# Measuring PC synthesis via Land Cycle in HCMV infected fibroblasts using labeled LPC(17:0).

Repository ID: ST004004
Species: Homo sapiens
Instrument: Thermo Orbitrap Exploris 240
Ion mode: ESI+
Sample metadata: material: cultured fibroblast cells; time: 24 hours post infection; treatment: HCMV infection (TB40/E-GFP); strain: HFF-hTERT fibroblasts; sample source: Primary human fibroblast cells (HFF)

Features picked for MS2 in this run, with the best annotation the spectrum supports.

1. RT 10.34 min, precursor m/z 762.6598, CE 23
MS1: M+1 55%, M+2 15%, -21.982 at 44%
> (89.0598 5%)
> (100.1124 8%) "C6H14N+"
> (125.0945 5%)
> (184.0733 71%)
> (202.0893 8%)
> (209.1893 5%) "C14H25O+"
> (283.2278 8%)
> (301.0589 6%)
> (311.2580 6%) "C19H35O3+"
> (361.0258 5%)
> (419.0320 5%)
> (465.3922 5%) "C29H53O4+"
> (491.4098 48%) "C31H55O4+"
> (505.4251 5%) "C32H57O4+"
> (519.2561 5%)
> (519.4401 100%) "C33H59O4+"
> (577.5176 8%) "C37H69O4+"
> (685.9847 5%)
ID: [M+NH4]+ of TG 44:3, C47H84O6 (rule-based lipid annotation). Sum composition; the individual chains are not resolved.

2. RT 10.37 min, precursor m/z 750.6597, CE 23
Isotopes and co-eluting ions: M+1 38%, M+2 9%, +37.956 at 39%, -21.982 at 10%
> (88.1120 80%) "C5H14N+"
> (184.0737 38%) "C9H12O4+•"
> (185.8912 10%)
> (228.9649 10%)
> (477.3955 11%)
> (479.4094 100%) "C30H55O4+"
> (491.4118 20%)
> (493.4265 56%) "C31H57O4+"
> (505.4246 25%) "C32H57O4+"
> (507.4406 94%) "C32H59O4+"
> (519.4415 21%) "C33H59O4+"
> (521.4585 13%)
> (533.4587 20%)
> (535.4734 31%) "C34H63O4+"
> (547.4752 13%)
> (607.3889 14%)
> (663.4506 15%)
> (750.6519 32%) "C46H88NO6+ (precursor)"
ID: Formula only (level 4): ion C46H88NO6+; adduct uncertain.

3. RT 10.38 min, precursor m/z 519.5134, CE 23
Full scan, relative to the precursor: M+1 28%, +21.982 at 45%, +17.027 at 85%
> (57.0699 36%) "C4H9+"
> (69.0699 42%) "C5H9+"
> (71.0856 61%) "C5H11+"
> (97.1014 78%) "C7H13+"
> (109.1014 40%) "C8H13+"
> (111.1169 39%) "C8H15+"
> (185.1547 33%)
> (202.0896 50%)
> (205.1954 76%) "C15H25+"
> (223.2061 100%) "C15H27O+"
> (228.9690 54%)
> (237.2209 44%) "C16H29O+"
> (241.2162 36%) "C15H29O2+"
> (428.0960 29%)
> (435.4866 35%)
ID: Formula only (level 4): ion C35H67O2+; adduct uncertain.

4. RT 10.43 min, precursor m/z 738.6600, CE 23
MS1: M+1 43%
> (77.9223 8%)
> (128.0613 8%)
> (160.9735 8%)
> (202.0893 12%)
> (264.2890 8%)
> (347.2898 8%)
> (409.6546 8%)
> (439.3780 13%) "C27H51O4+"
> (465.3940 28%) "C29H53O4+"
> (467.4091 80%) "C29H55O4+"
> (479.4093 31%) "C30H55O4+"
> (481.4258 33%) "C30H57O4+"
> (493.4250 100%) "C31H57O4+"
> (495.4402 42%) "C31H59O4+"
> (507.4413 27%) "C32H59O4+"
> (521.4566 57%) "C33H61O4+"
> (523.4763 14%)
> (699.2744 9%)
ID: Level 3: TG 42:1 | C45H84O6 | [M+NH4]+. Sum composition; the individual chains are not resolved.

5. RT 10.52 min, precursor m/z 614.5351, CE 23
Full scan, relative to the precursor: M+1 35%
> (89.0597 23%)
> (122.8964 20%)
> (133.0860 28%)
> (162.9798 19%)
> (357.0654 19%)
> (397.3323 41%) "C24H45O4+"
> (415.2528 22%)
> (425.3621 100%) "C26H49O4+"
> (453.3941 69%) "C28H53O4+"
> (453.7306 21%)
> (472.2289 20%)
ID: C36H72NO6+; most likely C36H68O6 as [M+NH4]+. No structure assigned. Class: Glycerolipids. Confidence 0.95.

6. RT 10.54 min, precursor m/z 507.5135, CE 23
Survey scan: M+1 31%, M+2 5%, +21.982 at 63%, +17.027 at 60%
> (57.0699 17%) "C4H9+"
> (71.0856 21%) "C5H11+"
> (83.0857 10%) "C6H11+"
> (85.1014 14%) "C6H13+"
> (95.0857 9%) "C7H11+"
> (109.1014 10%) "C8H13+"
> (115.0755 9%) "C6H11O2+"
> (135.1170 14%) "C10H15+"
> (149.1329 10%) "C11H17+"
> (153.1278 17%) "C10H17O+"
> (163.1482 12%) "C12H19+"
> (167.1435 13%) "C11H19O+"
> (202.0779 23%)
> (209.1901 10%) "C14H25O+"
> (219.2108 62%) "C16H27+"
> (237.2214 100%) "C16H29O+"
> (255.2319 47%) "C16H31O2+"
> (265.2528 9%) "C18H33O+"
ID: C34H67O2+; most likely C34H66O2 as [M+H]+. No structure assigned. Confidence 0.70.
Chance of each structure for C34H66O2 [M+H]+: 13% CCCCCCCCC=CCCCCCC(=O)OCCCCCCCCCCCCCCCCCC (in silico); 87% none of these

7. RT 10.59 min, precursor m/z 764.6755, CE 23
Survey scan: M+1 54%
> (85.1012 7%) "C6H13+"
> (102.1277 96%)
> (184.0736 7%)
> (465.3941 20%) "C29H53O4+"
> (491.4085 14%) "C31H55O4+"
> (493.4247 100%) "C31H57O4+"
> (495.4405 8%) "C31H59O4+"
> (505.4266 6%) "C32H57O4+"
> (507.4406 23%) "C32H59O4+"
> (519.4400 41%) "C33H59O4+"
> (521.4559 73%) "C33H61O4+"
> (533.4561 9%) "C34H61O4+"
> (547.4713 22%) "C35H63O4+"
> (549.4862 17%) "C35H65O4+"
> (575.5018 6%) "C37H67O4+"
> (603.5352 11%) "C39H71O4+"
> (607.3912 9%)
> (663.4534 24%)
ID: Ion formula C47H90NO6+; adduct and structure open. Class: Glycerolipids. Confidence 1.00.

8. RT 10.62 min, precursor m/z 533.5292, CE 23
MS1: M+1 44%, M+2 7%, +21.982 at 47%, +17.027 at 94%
> (57.0700 14%) "C4H9+"
> (69.0699 19%) "C5H9+"
> (71.0856 23%) "C5H11+"
> (83.0856 30%) "C6H11+"
> (85.1011 16%) "C6H13+"
> (97.1012 37%) "C7H13+"
> (111.1169 25%) "C8H15+"
> (125.1327 13%) "C9H17+"
> (135.1171 12%) "C10H15+"
> (139.1117 15%) "C9H15O+"
> (157.1226 14%) "C9H17O2+"
> (167.1437 11%) "C11H19O+"
> (191.1799 11%) "C14H23+"
> (209.1904 16%) "C14H25O+"
> (219.2108 68%) "C16H27+"
> (237.2213 100%) "C16H29O+"
> (255.2319 34%) "C16H31O2+"
> (533.5280 21%) "C36H69O2+ (precursor)"
ID: Best ion formula, uncertain: C36H69O2+. Class: Fatty Acyls. Confidence 0.65.
